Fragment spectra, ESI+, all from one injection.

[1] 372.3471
strong (>30%): 81.0700 [C6H9+] 83.0857 [C6H11+] 95.0856 [C7H11+] 97.1012 [C7H13+] 109.1013 [C8H13+] 111.1168 [C8H15+] 319.2997 [C22H39O+]
medium (5-30%): 121.1013 [C9H13+] 354.3376 [C22H44NO2+] 355.3205 [C22H43O3+]
Annotation?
Composition C22H46NO3+; not identified further. It comes off at 10.5 min.

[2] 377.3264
strong (>30%): 85.1014 [C6H13+] 89.0598 133.0861 195.1230 [C8H19O5+]
medium (5-30%): 83.0858 [C6H11+] 85.0649 [C5H9O+] 117.0911 [C6H13O2+] 125.1325 [C9H17+] 151.0966 [C6H15O4+] 185.1902 [C12H25O+]
What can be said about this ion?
C21H45O5+; most likely C21H44O5 as [M+H]+. No structure assigned. Likely class: Organooxygen compounds. It comes off at 10.9 min.
Ranked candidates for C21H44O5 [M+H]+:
- 2-[2-[2-(2-tridecoxyethoxy)ethoxy]ethoxy]ethanol, CCCCCCCCCCCCCOCCOCCOCCOCCO: 30%
- 2-[2-[2-[2-(11-methyldodecoxy)ethoxy]ethoxy]ethoxy]ethanol, CC(C)CCCCCCCCCCOCCOCCOCCOCCO: 8%
- CCCCCCCCCC(C)CCOCCOCCOCCOCCO (in silico): 3%
- something else: 59%

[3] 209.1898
strong (>30%): 209.1900 [precursor]
medium (5-30%): 83.0492 [C5H7O+] 125.0961 [C8H13O+] 139.1115 [C9H15O+]
weak (<5%): 95.0855 [C7H11+] 107.0856 [C8H11+] 111.0805 [C7H11O+] 117.9597 121.1011 [C9H13+] 153.1274 [C10H17O+]
Best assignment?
Composition C14H25O+; not identified further. It comes off at 10.6 min.

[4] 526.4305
strong (>30%): 89.0598 133.0860 508.4185 526.4299 [precursor]
medium (5-30%): 85.1012 [C6H13+] 177.1124 271.2637 [C17H35O2+] 327.2016 [C14H31O8+] 509.4045 [C27H57O8+] 510.4008 [C26H56NO8+]
Identity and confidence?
C27H60NO8+; most likely C27H56O8 as [M+NH4]+. No structure assigned. Likely class: Organooxygen compounds. It comes off at 11.1 min.
Ranked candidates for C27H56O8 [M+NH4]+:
- CCCCCCCCCCCCCOCCOCCOCCOCCOCCOCCOCCO: 19%
- CCCCCCCCCCCC(C)OCCOCCOCCOCCOCCOCCOCCO (in silico): 10%
- something else: 71%

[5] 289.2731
strong (>30%): 85.1014 [C6H13+] 89.0598 107.0704 [C4H11O3+]
weak (<5%): 99.1169 113.1319 119.0859 132.8896 227.1443
What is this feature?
C17H37O3+; most likely C17H36O3 as [M+H]+. No structure assigned. It comes off at 10.9 min.

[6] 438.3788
strong (>30%): 89.0598 133.0859 239.1490 [C10H23O6+]
medium (5-30%): 85.1013 [C6H13+] 151.0968 [C6H15O4+] 177.1122 421.3526 [C23H49O6+]
weak (<5%): 107.0704 195.1240 271.2637
Identity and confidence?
C23H52NO6+; most likely C23H48O6 as [M+NH4]+. No structure assigned. Likely class: Organooxygen compounds. It comes off at 11.1 min.
Ranked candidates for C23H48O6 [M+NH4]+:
- 2-[2-[2-[2-(2-tridecoxyethoxy)ethoxy]ethoxy]ethoxy]ethanol, CCCCCCCCCCCCCOCCOCCOCCOCCOCCO: 30%
- something else: 70%

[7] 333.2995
strong (>30%): 85.1013 [C6H13+] 89.0598 151.0966 [C6H15O4+]
medium (5-30%): 99.1167 [C7H15+] 107.0703 [C4H11O3+] 133.0859
weak (<5%): 113.1324
Best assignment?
Composition C19H41O4+; not identified further. Likely class: Organooxygen compounds. It comes off at 10.9 min.

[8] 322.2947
strong (>30%): 125.1324 [C9H17+] 151.0966 [C6H15O4+] 185.1898 243.2315 [C15H31O2+] 305.2679 [C17H37O4+]
medium (5-30%): 83.0856 [C6H11+] 85.1012 [C6H13+] 89.0598 103.0752 [C5H11O2+] 129.1276 [C8H17O+]
What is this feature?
C17H40NO4+; most likely C17H36O4 as [M+NH4]+. No structure assigned. Likely class: Organooxygen compounds. It comes off at 10.4 min.

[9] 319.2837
strong (>30%): 83.0857 [C6H11+] 85.1014 [C6H13+] 89.0598 117.0911 [C6H13O2+] 125.1326 [C9H17+] 129.1275 [C8H17O+] 151.0967 [C6H15O4+] 185.1901 [C12H25O+] 243.2319 [C15H31O2+]
medium (5-30%): 133.0861
What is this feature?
C18H39O4+; most likely C18H38O4 as [M+H]+. No structure assigned. Likely class: Organooxygen compounds. It comes off at 10.7 min.
Ranked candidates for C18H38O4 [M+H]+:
- 2-[2-[2-(5-methylundecoxy)ethoxy]ethoxy]ethanol, CCCCCCC(C)CCCCOCCOCCOCCO: 5%
- Triethylene Glycol Monododecyl Ether, CCCCCCCCCCCCOCCOCCOCCO: 5%
- something else: 90%

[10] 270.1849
strong (>30%): 242.1903 [C17H24N+] 270.1852 [precursor]
medium (5-30%): 172.1121 [C12H14N+] 184.1119 [C13H14N+] 200.1436 [C14H18N+] 214.1588 [C15H20N+] 229.2362
weak (<5%): 199.1363
What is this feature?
C18H24NO+; most likely C18H23NO as [M+H]+. No structure assigned. It comes off at 10.6 min.

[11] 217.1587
strong (>30%): 217.1589 [precursor]
medium (5-30%): 80.9480 133.1012 [C10H13+] 175.1482 [C13H19+] 184.1246 [C14H16+•] 199.1481 [C15H19+]
weak (<5%): 90.9766 157.1010 [C12H13+] 159.1170 [C12H15+] 171.1169 [C13H15+]
What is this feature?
Composition C15H21O+; not identified further. It comes off at 10.5 min.

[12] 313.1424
strong (>30%): 91.0543 [C7H7+] 149.0235 [C8H5O3+]
Which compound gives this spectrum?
[M+H]+ of C19H20O4: Benzyl butyl phthalate, CCCCOC(=O)c1ccccc1C(=O)OCc1ccccc1, or an isomer much like it. Likely class: Benzene and substituted derivatives. It comes off at 10.5 min.
Ranked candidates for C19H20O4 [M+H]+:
- Benzyl butyl phthalate, CCCCOC(=O)c1ccccc1C(=O)OCc1ccccc1: 94%
- something else: 6%

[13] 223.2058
strong (>30%): 223.2060 [precursor]
medium (5-30%): 83.0857 [C6H11+] 111.0806 [C7H11O+] 121.1014 [C9H13+] 125.0962 [C8H13O+] 139.1120 [C9H15O+] 149.0965 153.1276 [C10H17O+] 177.0911 195.1017
Annotation?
C15H27O+; most likely C15H26O as [M+H]+. No structure assigned. It comes off at 10.8 min.

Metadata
Source given for the study: environmental samples
MS platform: Q Exactive
Material: seawater dissolved organic matter
Extract: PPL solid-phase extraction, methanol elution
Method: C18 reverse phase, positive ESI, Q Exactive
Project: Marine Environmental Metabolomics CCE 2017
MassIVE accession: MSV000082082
